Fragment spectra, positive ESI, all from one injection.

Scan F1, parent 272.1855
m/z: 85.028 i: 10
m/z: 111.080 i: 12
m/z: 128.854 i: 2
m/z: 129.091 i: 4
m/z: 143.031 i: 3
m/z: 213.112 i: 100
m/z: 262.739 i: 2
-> The ion is C14H26NO4+. Class: Fatty Acyls. (p = 1.00). RT = 6.0 min.
Peaks:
85.028 C4H5O2+
111.080 C7H11O+
129.091 C7H13O2+
213.112 C11H17O4+ (loss of C3H9N)

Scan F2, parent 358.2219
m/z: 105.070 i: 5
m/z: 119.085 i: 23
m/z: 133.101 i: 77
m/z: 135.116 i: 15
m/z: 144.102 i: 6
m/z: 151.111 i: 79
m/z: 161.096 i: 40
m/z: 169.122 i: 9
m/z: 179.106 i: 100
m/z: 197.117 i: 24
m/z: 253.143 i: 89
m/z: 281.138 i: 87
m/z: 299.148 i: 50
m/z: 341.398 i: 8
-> The ion is C18H32NO6+. (p = 0.99). RT = 6.1 min.
Peaks:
105.070 C8H9+
119.085 C9H11+
133.101 C10H13+
135.116 C10H15+
151.111 C10H15O+
161.096 C11H13O+
169.122 C10H17O2+
179.106 C11H15O2+
197.117 C11H17O3+
253.143 C14H21O4+
281.138 C15H21O5+ (loss of C3H11NO)
299.148 C15H23O6+ (loss of C3H9N)

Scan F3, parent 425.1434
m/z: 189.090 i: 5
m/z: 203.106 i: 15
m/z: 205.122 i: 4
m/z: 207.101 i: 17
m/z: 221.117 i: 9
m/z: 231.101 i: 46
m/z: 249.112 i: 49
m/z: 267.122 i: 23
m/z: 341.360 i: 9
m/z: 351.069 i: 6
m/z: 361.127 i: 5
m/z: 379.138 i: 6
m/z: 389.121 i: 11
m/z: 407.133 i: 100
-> The ion is C20H25O10+. (p = 1.00). RT = 6.3 min.
Peaks:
189.090 C12H13O2+
203.106 C13H15O2+
205.122 C13H17O2+
207.101 C12H15O3+
221.117 C13H17O3+
231.101 C14H15O3+
249.112 C14H17O4+
267.122 C14H19O5+
351.069 C16H15O9+ (loss of C4H10O)
361.127 C19H21O7+ (loss of CH2O2 + H2O)
379.138 C19H23O8+ (loss of CH2O2)
389.121 C20H21O8+ (loss of 2 H2O)
407.133 C20H23O9+ (loss of H2O)

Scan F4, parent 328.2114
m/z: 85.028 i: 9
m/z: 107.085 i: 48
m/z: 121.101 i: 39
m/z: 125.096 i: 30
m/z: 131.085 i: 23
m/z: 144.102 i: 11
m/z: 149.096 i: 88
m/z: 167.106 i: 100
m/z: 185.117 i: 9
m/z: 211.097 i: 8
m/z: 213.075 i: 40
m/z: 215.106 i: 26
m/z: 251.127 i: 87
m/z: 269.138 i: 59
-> The ion is C17H30NO5+. (p = 1.00). RT = 6.3 min.
Peaks:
85.028 C4H5O2+
107.085 C8H11+
121.101 C9H13+
125.096 C8H13O+
131.085 C10H11+
144.102 C7H14NO2+
149.096 C10H13O+
167.106 C10H15O2+
185.117 C10H17O3+
211.097 C11H15O4+
213.075 C10H13O5+
215.106 C14H15O2+
251.127 C14H19O4+ (loss of C3H11NO)
269.138 C14H21O5+ (loss of C3H9N)

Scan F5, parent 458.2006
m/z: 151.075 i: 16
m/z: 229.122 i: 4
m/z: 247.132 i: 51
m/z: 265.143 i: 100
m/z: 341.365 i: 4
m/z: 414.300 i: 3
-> Likely formula C21H28O10 ([M+NH4]+, ion C21H32NO10+). Class: Organooxygen compounds. (p = 0.98). RT = 6.7 min.
Peaks:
151.075 C9H11O2+
229.122 C15H17O2+
247.132 C15H19O3+
265.143 C15H21O4+
Candidates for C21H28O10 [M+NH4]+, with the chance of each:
gamma-CEHC glucuronide, Cc1c(OC2OC(C(=O)O)C(O)C(O)C2O)cc2c(c1C)OC(C)(CCC(=O)O)CC2 20%
none of these 80%

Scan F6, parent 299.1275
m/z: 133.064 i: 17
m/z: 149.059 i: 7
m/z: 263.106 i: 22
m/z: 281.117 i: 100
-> The ion is C18H19O4+. (p = 1.00). RT = 6.8 min.
Peaks:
133.064 C9H9O+
149.059 C9H9O2+
263.106 C18H15O2+ (loss of 2 H2O)
281.117 C18H17O3+ (loss of H2O)

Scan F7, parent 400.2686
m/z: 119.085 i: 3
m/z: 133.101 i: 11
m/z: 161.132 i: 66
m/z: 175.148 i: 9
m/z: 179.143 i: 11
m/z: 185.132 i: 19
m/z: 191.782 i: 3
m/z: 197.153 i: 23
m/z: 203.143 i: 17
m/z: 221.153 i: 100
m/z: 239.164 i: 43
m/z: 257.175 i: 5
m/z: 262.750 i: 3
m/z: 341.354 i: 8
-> The ion is C21H38NO6+. Class: Fatty Acyls. (p = 1.00). RT = 6.9 min.
Peaks:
133.101 C10H13+
161.132 C12H17+
175.148 C13H19+
179.143 C12H19O+
185.132 C14H17+
197.153 C12H21O2+
203.143 C14H19O+
221.153 C14H21O2+
239.164 C14H23O3+
257.175 C14H25O4+

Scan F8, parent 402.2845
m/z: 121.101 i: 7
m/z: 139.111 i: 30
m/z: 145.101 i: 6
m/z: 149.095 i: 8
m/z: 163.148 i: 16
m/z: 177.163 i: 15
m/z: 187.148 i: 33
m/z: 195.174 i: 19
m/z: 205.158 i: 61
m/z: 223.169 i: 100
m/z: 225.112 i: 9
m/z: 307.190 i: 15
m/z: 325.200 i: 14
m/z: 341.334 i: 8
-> The ion is C21H40NO6+. Class: Fatty Acyls. (p = 0.96). RT = 6.9 min.
Peaks:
121.101 C9H13+
139.111 C9H15O+
145.101 C11H13+
149.095 C10H13O+
163.148 C12H19+
177.163 C13H21+
187.148 C14H19+
195.174 C13H23O+
205.158 C14H21O+
223.169 C14H23O2+
307.190 C18H27O4+ (loss of C3H13NO2)
325.200 C18H29O5+ (loss of C3H11NO)

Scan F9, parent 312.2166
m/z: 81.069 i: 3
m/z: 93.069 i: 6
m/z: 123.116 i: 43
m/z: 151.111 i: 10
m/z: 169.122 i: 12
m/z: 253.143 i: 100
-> The ion is C17H30NO4+. (p = 0.93). RT = 7.0 min.
Peaks:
93.069 C7H9+
123.116 C9H15+
151.111 C10H15O+
169.122 C10H17O2+
253.143 C14H21O4+ (loss of C3H9N)

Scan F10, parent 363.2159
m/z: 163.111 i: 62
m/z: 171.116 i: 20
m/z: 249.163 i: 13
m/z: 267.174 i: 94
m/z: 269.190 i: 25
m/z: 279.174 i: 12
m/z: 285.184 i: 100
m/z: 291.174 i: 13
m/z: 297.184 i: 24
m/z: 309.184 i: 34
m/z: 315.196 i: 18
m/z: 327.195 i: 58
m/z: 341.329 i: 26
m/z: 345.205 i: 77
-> The ion is C21H31O5+. Class: Steroids and steroid derivatives. (p = 1.00). RT = 7.0 min.
Peaks:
163.111 C11H15O+
171.116 C13H15+
249.163 C19H21+
267.174 C19H23O+ (loss of C2H8O4)
269.190 C19H25O+ (loss of C2H6O4)
279.174 C20H23O+ (loss of CH8O4)
285.184 C19H25O2+ (loss of C2H6O3)
291.174 C21H23O+ (loss of H8O4)
297.184 C20H25O2+ (loss of CH6O3)
309.184 C21H25O2+ (loss of 3 H2O)
327.195 C21H27O3+ (loss of 2 H2O)
345.205 C21H29O4+ (loss of H2O)

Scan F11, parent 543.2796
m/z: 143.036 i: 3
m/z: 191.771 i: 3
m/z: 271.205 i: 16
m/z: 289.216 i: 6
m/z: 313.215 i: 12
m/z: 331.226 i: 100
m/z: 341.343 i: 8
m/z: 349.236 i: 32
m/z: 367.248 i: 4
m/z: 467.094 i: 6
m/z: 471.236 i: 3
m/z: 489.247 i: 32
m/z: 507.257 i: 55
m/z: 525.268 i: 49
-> The ion is C27H43O11+. (p = 0.99). RT = 7.0 min.
Peaks:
271.205 C19H27O+
289.216 C19H29O2+
313.215 C21H29O2+
331.226 C21H31O3+
349.236 C21H33O4+
489.247 C27H37O8+ (loss of 3 H2O)
507.257 C27H39O9+ (loss of 2 H2O)
525.268 C27H41O10+ (loss of H2O)

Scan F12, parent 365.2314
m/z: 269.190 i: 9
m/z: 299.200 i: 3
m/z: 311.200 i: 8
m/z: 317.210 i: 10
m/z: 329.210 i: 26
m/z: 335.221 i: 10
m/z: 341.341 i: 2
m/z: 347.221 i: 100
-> The ion is C21H33O5+. Class: Steroids and steroid derivatives. (p = 1.00). RT = 7.0 min.
Peaks:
269.190 C19H25O+ (loss of C2H8O4)
311.200 C21H27O2+ (loss of 3 H2O)
317.210 C20H29O3+ (loss of CH4O2)
329.210 C21H29O3+ (loss of 2 H2O)
335.221 C20H31O4+ (loss of CH2O)
347.221 C21H31O4+ (loss of H2O)

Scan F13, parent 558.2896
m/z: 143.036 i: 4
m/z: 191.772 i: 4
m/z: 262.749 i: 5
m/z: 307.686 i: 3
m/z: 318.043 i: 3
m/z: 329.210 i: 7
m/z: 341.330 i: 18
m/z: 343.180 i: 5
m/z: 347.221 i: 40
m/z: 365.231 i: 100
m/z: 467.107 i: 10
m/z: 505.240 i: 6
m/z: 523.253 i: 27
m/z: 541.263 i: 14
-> Likely formula C27H40O11 ([M+NH4]+, ion C27H44NO11+). (p = 0.91). RT = 7.0 min.
Peaks:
329.210 C21H29O3+
347.221 C21H31O4+
365.231 C21H33O5+
505.240 C27H37O9+ (loss of 2 H2O + NH3)
523.253 C27H39O10+ (loss of H2O + NH3)
541.263 C27H41O11+ (loss of NH3)
Candidates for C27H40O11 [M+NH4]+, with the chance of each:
CC12CCC(O)CC1CCC1C2C(=O)CC2(C)C1CCC2(O)C(=O)COC1OC(C(=O)O)C(O)C(O)C1O 5%
CC12CCC(OC3OC(C(=O)O)C(O)C(O)C3O)CC1CCC1C2C(=O)CC2(C)C1CCC2(O)C(=O)CO 5%
none of these 90%

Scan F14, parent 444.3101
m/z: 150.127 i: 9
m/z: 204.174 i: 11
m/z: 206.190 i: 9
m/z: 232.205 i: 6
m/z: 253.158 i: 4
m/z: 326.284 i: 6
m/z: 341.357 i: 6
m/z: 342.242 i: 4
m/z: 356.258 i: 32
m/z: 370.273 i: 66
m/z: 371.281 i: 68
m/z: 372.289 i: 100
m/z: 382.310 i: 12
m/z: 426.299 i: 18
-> The ion is C27H42NO4+. (p = 0.99). RT = 7.1 min.
Peaks:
150.127 C10H16N+
204.174 C14H22N+
206.190 C14H24N+
232.205 C16H26N+
253.158 C18H21O+
326.284 C23H36N+
342.242 C22H32NO2+
356.258 C23H34NO2+ (loss of C4H8O2)
370.273 C24H36NO2+ (loss of C3H6O2)
371.281 C24H37NO2+•
372.289 C24H38NO2+ (loss of C3H4O2)
382.310 C26H40NO+ (loss of CH2O3)
426.299 C27H40NO3+ (loss of H2O)

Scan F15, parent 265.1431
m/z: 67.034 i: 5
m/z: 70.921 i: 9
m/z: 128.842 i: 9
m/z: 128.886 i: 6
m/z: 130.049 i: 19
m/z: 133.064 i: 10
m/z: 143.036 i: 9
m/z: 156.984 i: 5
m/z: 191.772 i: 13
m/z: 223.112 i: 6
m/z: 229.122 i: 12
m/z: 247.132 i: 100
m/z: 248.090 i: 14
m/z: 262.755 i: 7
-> The ion is C15H21O4+. (p = 0.95). RT = 7.1 min.
Peaks:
133.064 C9H9O+
229.122 C15H17O2+ (loss of 2 H2O)
247.132 C15H19O3+ (loss of H2O)

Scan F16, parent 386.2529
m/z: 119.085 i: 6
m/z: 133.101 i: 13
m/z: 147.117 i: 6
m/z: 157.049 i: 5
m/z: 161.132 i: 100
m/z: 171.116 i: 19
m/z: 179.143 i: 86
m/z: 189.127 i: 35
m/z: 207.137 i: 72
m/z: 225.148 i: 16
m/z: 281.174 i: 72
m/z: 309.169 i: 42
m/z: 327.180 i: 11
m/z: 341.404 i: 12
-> The ion is C20H36NO6+. (p = 0.99). RT = 7.1 min.
Peaks:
119.085 C9H11+
133.101 C10H13+
147.117 C11H15+
157.049 C7H9O4+
161.132 C12H17+
171.116 C13H15+
179.143 C12H19O+
189.127 C13H17O+
207.137 C13H19O2+
225.148 C13H21O3+
281.174 C16H25O4+
309.169 C17H25O5+ (loss of C3H11NO)
327.180 C17H27O6+ (loss of C3H9N)

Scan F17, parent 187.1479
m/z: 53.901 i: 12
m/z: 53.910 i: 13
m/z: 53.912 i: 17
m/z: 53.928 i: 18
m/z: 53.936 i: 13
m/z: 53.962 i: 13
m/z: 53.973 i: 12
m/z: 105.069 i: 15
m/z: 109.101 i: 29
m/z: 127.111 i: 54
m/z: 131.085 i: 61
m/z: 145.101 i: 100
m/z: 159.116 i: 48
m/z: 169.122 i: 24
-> The ion is C14H19+. (p = 0.93). RT = 7.2 min.
Peaks:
105.069 C8H9+ (loss of C6H10)
109.101 C8H13+ (loss of C6H6)
131.085 C10H11+ (loss of C4H8)
145.101 C11H13+ (loss of C3H6)
159.116 C12H15+ (loss of C2H4)

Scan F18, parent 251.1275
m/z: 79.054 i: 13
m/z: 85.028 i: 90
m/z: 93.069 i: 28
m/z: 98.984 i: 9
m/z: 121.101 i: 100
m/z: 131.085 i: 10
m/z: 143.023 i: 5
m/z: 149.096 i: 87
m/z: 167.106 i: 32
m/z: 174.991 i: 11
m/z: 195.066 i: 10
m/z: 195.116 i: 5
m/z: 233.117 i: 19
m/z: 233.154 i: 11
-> Likely formula C14H18O4 ([M+H]+, ion C14H19O4+). (p = 0.71). RT = 7.3 min.
Peaks:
79.054 C6H7+
85.028 C4H5O2+
93.069 C7H9+
121.101 C9H13+
131.085 C10H11+
149.096 C10H13O+
167.106 C10H15O2+ (loss of C4H4O2)
195.066 C10H11O4+ (loss of C4H8)
233.117 C14H17O3+ (loss of H2O)

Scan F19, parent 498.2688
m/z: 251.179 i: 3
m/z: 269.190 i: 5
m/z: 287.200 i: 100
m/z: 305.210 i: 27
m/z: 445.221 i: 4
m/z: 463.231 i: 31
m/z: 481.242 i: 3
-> Likely formula C25H36O9 ([M+NH4]+, ion C25H40NO9+). Class: Steroids and steroid derivatives. (p = 0.98). RT = 7.7 min.
Peaks:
269.190 C19H25O+
287.200 C19H27O2+
305.210 C19H29O3+
463.231 C25H35O8+ (loss of H2O + NH3)
Candidates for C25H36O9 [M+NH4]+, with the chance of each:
11-Oxo-androsterone glucuronide, CC12CC(=O)C3C(CCC4CC(OC5OC(C(=O)O)C(O)C(O)C5O)CCC43C)C1CCC2=O 31%
none of these 69%

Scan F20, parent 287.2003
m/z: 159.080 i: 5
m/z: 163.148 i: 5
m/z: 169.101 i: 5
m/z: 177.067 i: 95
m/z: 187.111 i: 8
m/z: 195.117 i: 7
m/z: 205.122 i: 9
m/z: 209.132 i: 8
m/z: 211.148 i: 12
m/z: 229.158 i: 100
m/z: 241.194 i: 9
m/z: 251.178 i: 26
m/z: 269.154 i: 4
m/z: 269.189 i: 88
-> The ion is C19H27O2+. May be an in-source fragment. (p = 1.00). RT = 7.7 min.
Peaks:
159.080 C11H11O+
163.148 C12H19+
169.101 C13H13+
187.111 C13H15O+
205.122 C13H17O2+ (loss of C6H10)
209.132 C16H17+ (loss of C3H10O2)
211.148 C16H19+ (loss of C3H8O2)
229.158 C16H21O+ (loss of C3H6O)
241.194 C18H25+ (loss of CH2O2)
251.178 C19H23+ (loss of 2 H2O)
269.189 C19H25O+ (loss of H2O)

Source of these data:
Species: Homo sapiens
Acquired on: LTQ Orbitrap
Material: urine
Method: positive ionization, DDA, LTQ Orbitrap
Treatment: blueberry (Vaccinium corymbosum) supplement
Time: 0 min
Data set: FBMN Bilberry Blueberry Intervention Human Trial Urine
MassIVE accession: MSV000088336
